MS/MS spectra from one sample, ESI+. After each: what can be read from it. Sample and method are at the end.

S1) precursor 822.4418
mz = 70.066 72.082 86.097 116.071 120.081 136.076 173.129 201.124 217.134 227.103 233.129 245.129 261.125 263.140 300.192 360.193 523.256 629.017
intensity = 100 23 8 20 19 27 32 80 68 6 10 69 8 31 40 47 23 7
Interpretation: Ion C42H60N7O10+, likely [M+H]+ of C42H59N7O10; structure open. Confidence 0.98. Retention time: 644 s.
Structure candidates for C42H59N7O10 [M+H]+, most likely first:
CC(C)CC(NC(=O)C(N)CO)C(=O)NC(C(=O)NC(Cc1ccc(O)cc1)C(=O)N1CCCC1C(=O)NC(Cc1ccccc1)C(=O)N1CCCC1C(=O)O)C(C)C (in silico) (0.07)
CCC(C)C(NC(=O)C(N)CO)C(=O)NC(C(=O)NC(Cc1ccc(O)cc1)C(=O)N1CCCC1C(=O)NC(Cc1ccccc1)C(=O)N1CCCC1C(=O)O)C(C)C (in silico) (0.03)
none of these (0.90)
Peaks:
m/z 360.193 C19H26N3O4+
m/z 300.192 C14H26N3O4+
m/z 263.140 C14H19N2O3+
m/z 261.125 C14H17N2O3+
m/z 245.129 C14H17N2O2+
m/z 233.129 C13H17N2O2+
m/z 227.103 C10H15N2O4+
m/z 217.134 C13H17N2O+
m/z 201.124 C9H17N2O3+
m/z 173.129 C8H17N2O2+
m/z 136.076 C8H10NO+
m/z 120.081 C8H10N+
m/z 116.071 C5H10NO2+
m/z 86.097 C5H12N+
m/z 72.082 C4H10N+
m/z 70.066 C4H8N+

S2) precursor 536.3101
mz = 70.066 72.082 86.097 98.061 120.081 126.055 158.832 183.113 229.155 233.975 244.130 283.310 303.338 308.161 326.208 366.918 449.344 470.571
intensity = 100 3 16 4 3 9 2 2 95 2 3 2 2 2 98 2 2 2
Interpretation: Ion C26H42N5O7+, likely [M+H]+ of C26H41N5O7; structure open. Confidence 0.99. Retention time: 645 s.
Structure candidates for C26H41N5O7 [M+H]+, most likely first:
CC(C)CC(NC(=O)C1CCCN1C(=O)C1CCCN1C(=O)C(NC(=O)C1CCC(=O)N1)C(C)C)C(=O)O (in silico) (0.08)
CCC(C)C(NC(=O)C1CCCN1C(=O)C1CCCN1C(=O)C(NC(=O)C1CCC(=O)N1)C(C)C)C(=O)O (in silico) (0.05)
none of these (0.87)
Peaks:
m/z 326.208 C16H28N3O4+
m/z 229.155 C11H21N2O3+
m/z 126.055 C6H8NO2+
m/z 86.097 C5H12N+
m/z 70.066 C4H8N+

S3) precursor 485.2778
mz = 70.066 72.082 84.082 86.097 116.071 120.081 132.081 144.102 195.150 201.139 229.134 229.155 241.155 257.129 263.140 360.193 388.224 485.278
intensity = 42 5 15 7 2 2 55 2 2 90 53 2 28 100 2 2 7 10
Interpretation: Ion C26H37N4O5+, likely [M+H]+ of C26H36N4O5; structure open. Confidence 0.92. Retention time: 650 s.
Peaks:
m/z 485.278 C26H37N4O5+ (precursor)
m/z 388.224 C21H30N3O4+ (loss of C5H7NO)
m/z 257.129 C15H17N2O2+
m/z 241.155 C12H21N2O3+
m/z 229.134 C14H17N2O+
m/z 201.139 C13H17N2+
m/z 132.081 C9H10N+
m/z 86.097 C5H12N+
m/z 84.082 C5H10N+
m/z 72.082 C4H10N+
m/z 70.066 C4H8N+

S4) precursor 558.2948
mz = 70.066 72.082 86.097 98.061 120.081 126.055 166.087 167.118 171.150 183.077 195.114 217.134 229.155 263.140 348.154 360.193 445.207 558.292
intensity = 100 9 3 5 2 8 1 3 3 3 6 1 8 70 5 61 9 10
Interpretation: Ion C28H40N5O7+, likely [M+H]+ of C28H39N5O7; structure open. Confidence 0.97. Retention time: 652 s.
Peaks:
m/z 558.292 C28H40N5O7+ (precursor)
m/z 360.193 C19H26N3O4+ (loss of C9H14N2O3)
m/z 348.154 C12H22N5O7+
m/z 263.140 C14H19N2O3+
m/z 229.155 C11H21N2O3+
m/z 195.114 C10H15N2O2+
m/z 126.055 C6H8NO2+
m/z 98.061 C5H8NO+
m/z 72.082 C4H10N+
m/z 70.066 C4H8N+

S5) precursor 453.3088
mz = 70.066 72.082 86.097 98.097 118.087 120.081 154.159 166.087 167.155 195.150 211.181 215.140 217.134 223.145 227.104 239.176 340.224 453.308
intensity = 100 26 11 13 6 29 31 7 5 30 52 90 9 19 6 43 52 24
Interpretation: Ion C23H41N4O5+, likely [M+H]+ of C23H40N4O5; structure open. Confidence 0.92. Retention time: 656 s.
Peaks:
m/z 453.308 C23H41N4O5+ (precursor)
m/z 340.224 C17H30N3O4+ (loss of C6H11NO)
m/z 239.176 C13H23N2O2+
m/z 227.104 C10H15N2O4+
m/z 223.145 C12H19N2O2+
m/z 217.134 C13H17N2O+
m/z 215.140 C10H19N2O3+
m/z 211.181 C12H23N2O+
m/z 195.150 C11H19N2O+
m/z 167.155 C10H19N2+
m/z 166.087 C9H12NO2+
m/z 154.159 C10H20N+
m/z 120.081 C8H10N+
m/z 118.087 C5H12NO2+
m/z 98.097 C6H12N+
m/z 86.097 C5H12N+
m/z 72.082 C4H10N+
m/z 70.066 C4H8N+

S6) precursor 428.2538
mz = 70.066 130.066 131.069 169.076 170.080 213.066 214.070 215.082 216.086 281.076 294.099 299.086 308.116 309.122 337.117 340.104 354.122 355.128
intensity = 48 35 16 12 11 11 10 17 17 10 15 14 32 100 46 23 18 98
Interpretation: Not annotated. Retention time: 657 s.

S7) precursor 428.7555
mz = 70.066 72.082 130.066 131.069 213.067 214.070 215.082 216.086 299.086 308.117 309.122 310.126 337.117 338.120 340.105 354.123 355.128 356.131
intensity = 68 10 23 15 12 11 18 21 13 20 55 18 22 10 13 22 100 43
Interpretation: No confident match or formula. Retention time: 657 s.

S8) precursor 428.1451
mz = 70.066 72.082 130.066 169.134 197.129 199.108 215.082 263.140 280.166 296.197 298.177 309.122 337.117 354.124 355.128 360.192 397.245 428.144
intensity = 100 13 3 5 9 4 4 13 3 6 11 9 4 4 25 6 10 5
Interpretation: No confident match or formula. Retention time: 664 s.

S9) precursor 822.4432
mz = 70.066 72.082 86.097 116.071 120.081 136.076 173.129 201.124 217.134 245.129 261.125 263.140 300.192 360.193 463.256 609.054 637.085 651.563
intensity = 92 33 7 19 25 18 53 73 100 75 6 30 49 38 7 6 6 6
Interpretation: Ion C42H60N7O10+, likely [M+H]+ of C42H59N7O10; structure open. Class: Carboxylic acids and derivatives. Confidence 0.98. Retention time: 665 s.
Structure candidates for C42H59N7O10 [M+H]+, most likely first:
CC(C)CC(NC(=O)C(N)CO)C(=O)NC(C(=O)NC(Cc1ccc(O)cc1)C(=O)N1CCCC1C(=O)NC(Cc1ccccc1)C(=O)N1CCCC1C(=O)O)C(C)C (in silico) (0.07)
CCC(C)C(NC(=O)C(N)CO)C(=O)NC(C(=O)NC(Cc1ccc(O)cc1)C(=O)N1CCCC1C(=O)NC(Cc1ccccc1)C(=O)N1CCCC1C(=O)O)C(C)C (in silico) (0.03)
none of these (0.90)
Peaks:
m/z 360.193 C19H26N3O4+
m/z 300.192 C12H24N6O3+•
m/z 263.140 C14H19N2O3+
m/z 261.125 C14H17N2O3+
m/z 245.129 C14H17N2O2+
m/z 217.134 C13H17N2O+
m/z 201.124 C9H17N2O3+
m/z 173.129 C8H17N2O2+
m/z 136.076 C8H10NO+
m/z 120.081 C8H10N+
m/z 116.071 C5H10NO2+
m/z 86.097 C5H12N+
m/z 72.082 C4H10N+
m/z 70.066 C4H8N+

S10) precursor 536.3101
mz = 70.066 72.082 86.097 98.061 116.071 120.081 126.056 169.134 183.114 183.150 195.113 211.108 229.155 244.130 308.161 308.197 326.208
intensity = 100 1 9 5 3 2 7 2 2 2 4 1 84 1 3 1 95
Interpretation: Ion C26H42N5O7+, likely [M+H]+ of C26H41N5O7; structure open. Confidence 1.00. Retention time: 666 s.
Structure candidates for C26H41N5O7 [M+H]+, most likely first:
CC(C)CC(NC(=O)C1CCCN1C(=O)C1CCCN1C(=O)C(NC(=O)C1CCC(=O)N1)C(C)C)C(=O)O (in silico) (0.08)
CCC(C)C(NC(=O)C1CCCN1C(=O)C1CCCN1C(=O)C(NC(=O)C1CCC(=O)N1)C(C)C)C(=O)O (in silico) (0.05)
none of these (0.87)
Peaks:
m/z 326.208 C16H28N3O4+
m/z 229.155 C11H21N2O3+
m/z 126.056 C6H8NO2+
m/z 98.061 C5H8NO+
m/z 86.097 C5H12N+
m/z 70.066 C4H8N+

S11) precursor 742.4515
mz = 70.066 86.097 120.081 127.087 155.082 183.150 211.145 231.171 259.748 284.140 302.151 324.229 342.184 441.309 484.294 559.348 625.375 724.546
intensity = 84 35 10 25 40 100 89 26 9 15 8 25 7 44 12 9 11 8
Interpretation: Ion C38H60N7O8+, likely [M+H]+ of C38H59N7O8; structure open. Confidence 0.96. Retention time: 673 s.
Structure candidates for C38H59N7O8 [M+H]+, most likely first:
CCC(C)C(NC(=O)C(NC(=O)C1CCCN1C(=O)C(Cc1ccccc1)NC(=O)C1CCCN1C(=O)CN)C(C)CC)C(=O)NC(C(=O)O)C(C)C (0.48)
CCC(C)C(NC(=O)C1CCCN1C(=O)C(Cc1ccccc1)NC(=O)C1CCCN1C(=O)CN)C(=O)NC(CC(C)C)C(=O)NC(C(=O)O)C(C)C (0.12)
none of these (0.40)
Peaks:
m/z 559.348 C25H47N6O8+ (loss of C13H13N)
m/z 484.294 C26H38N5O4+
m/z 441.309 C22H41N4O5+
m/z 324.229 C17H30N3O3+
m/z 302.151 C16H20N3O3+
m/z 284.140 C16H18N3O2+
m/z 231.171 C11H23N2O3+
m/z 211.145 C11H19N2O2+
m/z 183.150 C10H19N2O+
m/z 155.082 C7H11N2O2+
m/z 127.087 C6H11N2O+
m/z 120.081 C8H10N+
m/z 86.097 C5H12N+
m/z 70.066 C4H8N+

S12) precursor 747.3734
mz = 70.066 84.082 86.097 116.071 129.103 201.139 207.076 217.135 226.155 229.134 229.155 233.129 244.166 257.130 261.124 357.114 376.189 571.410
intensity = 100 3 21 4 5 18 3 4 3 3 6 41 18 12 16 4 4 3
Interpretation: Ion C39H51N6O9+, likely [M+H]+ of C39H50N6O9; structure open. Class: Polypeptides. Confidence 0.92. Retention time: 675 s.
Structure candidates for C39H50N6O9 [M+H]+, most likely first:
CC(C)CC(NC(=O)C(Cc1ccccc1)NC(=O)C1CCC(=O)N1)C(=O)N1CCCC1C(=O)NC(Cc1ccc(O)cc1)C(=O)N1CCCC1C(=O)O (in silico) (0.10)
none of these (0.90)
Peaks:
m/z 376.189 C19H26N3O5+
m/z 261.124 C14H17N2O3+
m/z 257.130 C15H17N2O2+
m/z 244.166 C11H22N3O3+
m/z 233.129 C13H17N2O2+
m/z 229.155 C11H21N2O3+
m/z 217.135 C13H17N2O+
m/z 201.139 C13H17N2+
m/z 129.103 C6H13N2O+
m/z 116.071 C5H10NO2+
m/z 86.097 C5H12N+
m/z 70.066 C4H8N+

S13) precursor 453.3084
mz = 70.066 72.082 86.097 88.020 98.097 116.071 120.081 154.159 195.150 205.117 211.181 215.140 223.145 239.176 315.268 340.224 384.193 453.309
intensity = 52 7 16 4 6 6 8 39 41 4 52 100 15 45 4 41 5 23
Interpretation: Ion C23H41N4O5+, likely [M+H]+ of C23H40N4O5; structure open. Confidence 0.93. Retention time: 680 s.
Peaks:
m/z 453.309 C23H41N4O5+ (precursor)
m/z 340.224 C17H30N3O4+ (loss of C6H11NO)
m/z 239.176 C13H23N2O2+
m/z 223.145 C12H19N2O2+
m/z 215.140 C10H19N2O3+
m/z 211.181 C12H23N2O+
m/z 195.150 C11H19N2O+
m/z 154.159 C10H20N+
m/z 120.081 C8H10N+
m/z 116.071 C5H10NO2+
m/z 98.097 C6H12N+
m/z 86.097 C5H12N+
m/z 72.082 C4H10N+
m/z 70.066 C4H8N+

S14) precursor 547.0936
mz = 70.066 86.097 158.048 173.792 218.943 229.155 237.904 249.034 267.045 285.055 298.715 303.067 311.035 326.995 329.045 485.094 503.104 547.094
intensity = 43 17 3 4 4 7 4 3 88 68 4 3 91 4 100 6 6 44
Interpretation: Unknown. Retention time: 684 s.

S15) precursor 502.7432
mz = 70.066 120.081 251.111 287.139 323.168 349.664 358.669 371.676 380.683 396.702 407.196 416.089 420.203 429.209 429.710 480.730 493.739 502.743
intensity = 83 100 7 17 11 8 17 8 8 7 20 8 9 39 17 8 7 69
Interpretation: No annotation. Retention time: 689 s.

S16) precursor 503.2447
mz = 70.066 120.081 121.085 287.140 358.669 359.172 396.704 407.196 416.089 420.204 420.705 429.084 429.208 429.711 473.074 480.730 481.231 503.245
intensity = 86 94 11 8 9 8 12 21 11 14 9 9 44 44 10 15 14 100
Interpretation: No annotation. Retention time: 691 s.

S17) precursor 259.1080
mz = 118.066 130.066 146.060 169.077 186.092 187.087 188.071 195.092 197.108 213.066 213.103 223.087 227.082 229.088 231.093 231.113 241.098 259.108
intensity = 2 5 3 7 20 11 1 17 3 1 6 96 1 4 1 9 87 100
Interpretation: Ion formula C14H15N2O3+; adduct and structure open. Confidence 0.90. Retention time: 693 s.
Structure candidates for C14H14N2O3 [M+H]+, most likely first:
CC(=O)C(=O)C(=O)NCCc1c[nH]c2ccccc12 (in silico) (0.08)
O=C1C(=Cc2ccccc2)NC(=O)C2(O)CCCN12 (0.05)
3-(1H-indol-3-yl)-2-(prop-2-enoylamino)propanoic acid, C=CC(=O)NC(Cc1c[nH]c2ccccc12)C(=O)O (0.04)
none of these (0.83)
Peaks:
m/z 259.108 C14H15N2O3+ (precursor)
m/z 241.098 C14H13N2O2+ (loss of H2O)
m/z 231.113 C13H15N2O2+ (loss of CO)
m/z 223.087 C14H11N2O+ (loss of 2 H2O)
m/z 213.103 C13H13N2O+ (loss of CH2O2)
m/z 195.092 C13H11N2+ (loss of CH2O2 + H2O)
m/z 187.087 C11H11N2O+ (loss of C3H4O2)
m/z 186.092 C12H12NO+ (loss of C2H3NO2)
m/z 169.077 C11H9N2+ (loss of C3H6O3)
m/z 130.066 C9H8N+ (loss of C5H7NO3)

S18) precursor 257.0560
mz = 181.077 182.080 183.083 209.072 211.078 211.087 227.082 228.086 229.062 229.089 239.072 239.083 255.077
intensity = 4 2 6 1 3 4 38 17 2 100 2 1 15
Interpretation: Unknown. Retention time: 694 s.

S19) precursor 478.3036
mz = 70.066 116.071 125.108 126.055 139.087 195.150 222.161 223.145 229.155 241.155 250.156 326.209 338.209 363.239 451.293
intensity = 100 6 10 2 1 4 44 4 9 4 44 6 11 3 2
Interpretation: Ion C24H40N5O5+, likely [M+H]+ of C24H39N5O5; structure open. Confidence 0.90. Retention time: 695 s.
Peaks:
m/z 338.209 C17H28N3O4+ (loss of C7H12N2O)
m/z 326.209 C16H28N3O4+ (loss of C8H12N2O)
m/z 250.156 C13H20N3O2+
m/z 229.155 C11H21N2O3+
m/z 222.161 C12H20N3O+
m/z 125.108 C7H13N2+
m/z 116.071 C5H10NO2+
m/z 70.066 C4H8N+

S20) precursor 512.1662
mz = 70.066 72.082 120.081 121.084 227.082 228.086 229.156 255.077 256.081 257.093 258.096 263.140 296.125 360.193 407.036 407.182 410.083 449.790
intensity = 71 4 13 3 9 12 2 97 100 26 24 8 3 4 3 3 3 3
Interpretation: No confident match or formula. Retention time: 711 s.

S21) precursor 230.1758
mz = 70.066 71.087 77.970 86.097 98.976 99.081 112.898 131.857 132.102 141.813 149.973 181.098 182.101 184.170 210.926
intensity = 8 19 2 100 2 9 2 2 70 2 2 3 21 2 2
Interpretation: Ion C12H24NO3+, likely [M+H]+ of C12H23NO3; structure open. Class: Carboxylic acids and derivatives. Confidence 0.94. Retention time: 726 s.
Peaks:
m/z 132.102 C6H14NO2+ (loss of C6H10O)
m/z 99.081 C6H11O+ (loss of C6H13NO2)
m/z 86.097 C5H12N+ (loss of C7H12O3)
m/z 71.087 C5H11+ (loss of C7H13NO3)
m/z 70.066 C4H8N+ (loss of C8H16O3)

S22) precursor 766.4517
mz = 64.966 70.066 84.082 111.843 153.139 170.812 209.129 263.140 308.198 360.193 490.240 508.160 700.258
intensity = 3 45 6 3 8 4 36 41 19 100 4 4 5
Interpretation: Ion C40H60N7O8+, likely [M+H]+ of C40H59N7O8; structure open. Confidence 0.95. Retention time: 728 s.
Peaks:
m/z 360.193 C19H26N3O4+
m/z 308.198 C16H26N3O3+
m/z 263.140 C14H19N2O3+
m/z 209.129 C11H17N2O2+
m/z 153.139 C9H17N2+
m/z 84.082 C5H10N+
m/z 70.066 C4H8N+

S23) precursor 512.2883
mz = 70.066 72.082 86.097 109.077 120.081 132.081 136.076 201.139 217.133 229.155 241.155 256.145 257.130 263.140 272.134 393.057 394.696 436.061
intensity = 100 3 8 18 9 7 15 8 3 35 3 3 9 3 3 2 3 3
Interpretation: Ion formula C27H38N5O5+; adduct and structure open. Confidence 0.95. Retention time: 739 s.
Peaks:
m/z 257.130 C15H17N2O2+
m/z 229.155 C11H21N2O3+
m/z 201.139 C13H17N2+
m/z 136.076 C8H10NO+
m/z 132.081 C9H10N+
m/z 120.081 C8H10N+
m/z 109.077 C6H9N2+
m/z 86.097 C5H12N+
m/z 70.066 C4H8N+

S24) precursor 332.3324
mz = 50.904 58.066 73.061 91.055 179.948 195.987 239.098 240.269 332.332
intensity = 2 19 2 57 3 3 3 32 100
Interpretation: Benzyl-dimethyl-tetradecylammonium, CCCCCCCCCCCCCC[N+](C)(C)Cc1ccccc1 or a close isomer (C23H42N, [M]+). Confidence 0.96. Retention time: 740 s.
Structure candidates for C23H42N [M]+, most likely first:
Benzyl-dimethyl-tetradecylammonium, CCCCCCCCCCCCCC[N+](C)(C)Cc1ccccc1 (0.96)
none of these (0.04)
Peaks:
m/z 332.332 C23H42N+ (precursor)
m/z 240.269 C16H34N+ (loss of C7H8)
m/z 91.055 C7H7+
m/z 58.066 C3H8N+

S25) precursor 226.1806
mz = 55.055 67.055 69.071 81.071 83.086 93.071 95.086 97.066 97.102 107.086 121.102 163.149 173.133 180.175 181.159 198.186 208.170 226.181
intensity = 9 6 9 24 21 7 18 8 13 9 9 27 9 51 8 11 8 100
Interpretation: Ion formula C13H24NO2+; adduct and structure open. Confidence 1.00. Retention time: 745 s.
Peaks:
m/z 226.181 C13H24NO2+ (precursor)
m/z 208.170 C13H22NO+ (loss of H2O)
m/z 198.186 C12H24NO+ (loss of CO)
m/z 181.159 C12H21O+ (loss of CH3NO)
m/z 180.175 C12H22N+ (loss of CH2O2)
m/z 173.133 C13H17+ (loss of 2 H2O + NH3)
m/z 163.149 C12H19+ (loss of CH5NO2)
m/z 121.102 C9H13+ (loss of C4H11NO2)
m/z 107.086 C8H11+ (loss of C5H13NO2)
m/z 97.102 C7H13+ (loss of C6H11NO2)
m/z 97.066 C6H9O+ (loss of C7H15NO)
m/z 95.086 C7H11+ (loss of C6H13NO2)
m/z 93.071 C7H9+ (loss of C6H15NO2)
m/z 83.086 C6H11+ (loss of C7H13NO2)
m/z 81.071 C6H9+ (loss of C7H15NO2)
m/z 69.071 C5H9+ (loss of C8H15NO2)
m/z 67.055 C5H7+ (loss of C8H17NO2)
m/z 55.055 C4H7+ (loss of C9H17NO2)

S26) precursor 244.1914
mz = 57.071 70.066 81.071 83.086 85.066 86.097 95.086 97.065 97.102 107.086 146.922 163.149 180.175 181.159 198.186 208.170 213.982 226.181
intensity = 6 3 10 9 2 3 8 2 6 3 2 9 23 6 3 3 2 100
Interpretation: Ion C13H26NO3+, likely [M+H]+ of C13H25NO3; structure open. Confidence 0.96. Retention time: 748 s.
Structure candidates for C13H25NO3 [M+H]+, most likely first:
13-amino-13-oxotridecanoic acid, NC(=O)CCCCCCCCCCCC(=O)O (in silico) (0.21)
none of these (0.79)
Peaks:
m/z 226.181 C13H24NO2+ (loss of H2O)
m/z 181.159 C12H21O+ (loss of CH5NO2)
m/z 180.175 C12H22N+ (loss of CH2O2 + H2O)
m/z 163.149 C12H19+ (loss of CH7NO3)
m/z 97.102 C7H13+ (loss of C6H13NO3)
m/z 95.086 C7H11+ (loss of C6H15NO3)
m/z 83.086 C6H11+ (loss of C7H15NO3)
m/z 81.071 C6H9+ (loss of C7H17NO3)
m/z 57.071 C4H9+ (loss of C9H17NO3)

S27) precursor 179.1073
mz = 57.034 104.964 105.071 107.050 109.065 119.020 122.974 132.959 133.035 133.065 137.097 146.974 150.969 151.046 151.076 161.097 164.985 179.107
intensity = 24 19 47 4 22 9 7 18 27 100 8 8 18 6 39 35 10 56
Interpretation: Ion C11H15O2+, likely [M+H]+ of C11H14O2; structure open. Confidence 0.94. Retention time: 749 s.
Peaks:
m/z 179.107 C11H15O2+ (precursor)
m/z 161.097 C11H13O+ (loss of H2O)
m/z 151.076 C9H11O2+ (loss of C2H4)
m/z 137.097 C9H13O+ (loss of C2H2O)
m/z 133.065 C9H9O+ (loss of C2H6O)
m/z 109.065 C7H9O+ (loss of C4H6O)
m/z 105.071 C8H9+ (loss of C3H6O2)
m/z 57.034 C3H5O+ (loss of C8H10O)

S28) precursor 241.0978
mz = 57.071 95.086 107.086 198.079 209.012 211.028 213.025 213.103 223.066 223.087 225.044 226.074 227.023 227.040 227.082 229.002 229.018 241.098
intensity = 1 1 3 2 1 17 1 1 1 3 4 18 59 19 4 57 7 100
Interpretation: No annotation. Retention time: 762 s.

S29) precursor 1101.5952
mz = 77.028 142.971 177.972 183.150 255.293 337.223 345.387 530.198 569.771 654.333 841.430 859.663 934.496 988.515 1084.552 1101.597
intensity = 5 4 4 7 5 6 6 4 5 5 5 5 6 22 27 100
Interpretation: No confident match or formula. Retention time: 765 s.

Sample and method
Organism or sample type: Pseudomonas fluorescens
Acquired on: Q Exactive
Preparation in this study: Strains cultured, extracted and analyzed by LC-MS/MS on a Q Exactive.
Sample metadata: strain: PgKB31
Project: Tiny Earth JGI strains Batch 1
Accession: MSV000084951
